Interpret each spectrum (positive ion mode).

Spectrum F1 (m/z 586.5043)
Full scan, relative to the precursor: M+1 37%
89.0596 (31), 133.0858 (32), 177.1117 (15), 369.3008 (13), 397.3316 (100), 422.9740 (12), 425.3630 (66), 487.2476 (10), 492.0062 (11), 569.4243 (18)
Best ion formula, uncertain: C34H68NO6+. Retention 825 s. CE 23.
Assigned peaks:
- 369.3008 C22H41O4+
- 397.3316 C24H45O4+ loss of C10H23NO2
- 425.3630 C26H49O4+ loss of C8H19NO2

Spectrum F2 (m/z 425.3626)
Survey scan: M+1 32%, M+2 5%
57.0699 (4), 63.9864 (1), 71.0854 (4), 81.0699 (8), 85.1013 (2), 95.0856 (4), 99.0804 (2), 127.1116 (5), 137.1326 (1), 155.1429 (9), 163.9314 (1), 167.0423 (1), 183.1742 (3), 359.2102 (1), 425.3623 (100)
The ion is C26H49O4+. May be an in-source fragment. (p = 1.00). Retention 825 s. CE 23.
Assigned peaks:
- 57.0699 C4H9+
- 71.0854 C5H11+
- 81.0699 C6H9+
- 85.1013 C6H13+
- 95.0856 C7H11+
- 99.0804 C6H11O+
- 127.1116 C8H15O+
- 137.1326 C10H17+
- 155.1429 C10H19O+
- 183.1742 C12H23O+
- 425.3623 precursor

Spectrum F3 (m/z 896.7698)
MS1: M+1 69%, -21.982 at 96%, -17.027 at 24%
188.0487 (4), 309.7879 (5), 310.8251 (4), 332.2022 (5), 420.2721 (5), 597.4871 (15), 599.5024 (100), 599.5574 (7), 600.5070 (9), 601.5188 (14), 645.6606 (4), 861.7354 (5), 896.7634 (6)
Level 3: TG 54:6 | C57H98O6 | [M+NH4]+. Only the total of carbons and double bonds is known. Retention 826 s. CE 23.
Assigned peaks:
- 597.4871 C39H65O4+
- 599.5024 C39H67O4+
- 601.5188 C39H69O4+
- 896.7634 precursor

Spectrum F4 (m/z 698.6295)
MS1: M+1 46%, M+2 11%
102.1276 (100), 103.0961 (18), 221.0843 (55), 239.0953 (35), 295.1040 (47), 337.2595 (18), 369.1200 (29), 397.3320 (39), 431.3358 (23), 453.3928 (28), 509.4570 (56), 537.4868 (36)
The ion is C42H84NO6+. Likely class: Glycerolipids. (p = 0.99). Retention 827 s. CE 23.
Assigned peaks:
- 397.3320 C24H45O4+
- 431.3358 C24H47O6+
- 453.3928 C28H53O4+
- 509.4570 C32H61O4+ loss of C10H23NO2
- 537.4868 C34H65O4+ loss of C8H19NO2

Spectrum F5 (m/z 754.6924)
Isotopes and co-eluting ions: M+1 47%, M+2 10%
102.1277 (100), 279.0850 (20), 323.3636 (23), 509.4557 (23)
The ion is C46H92NO6+. (p = 0.94). Retention 827 s. CE 23.
Assigned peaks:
- 509.4557 C32H61O4+

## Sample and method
Organism or sample type: Homo sapiens
Mass spectrometer: Thermo Orbitrap Exploris 240
Sample metadata: material: cultured fibroblast cells; strain: HFF-hTERT fibroblasts; time: 48 hours post infection; treatment: mock infection; chromatography: Reversed phase; Phenomenex Kinetex C18 (100 x 2.1mm,2.6um); infection status: Uninfected
Project: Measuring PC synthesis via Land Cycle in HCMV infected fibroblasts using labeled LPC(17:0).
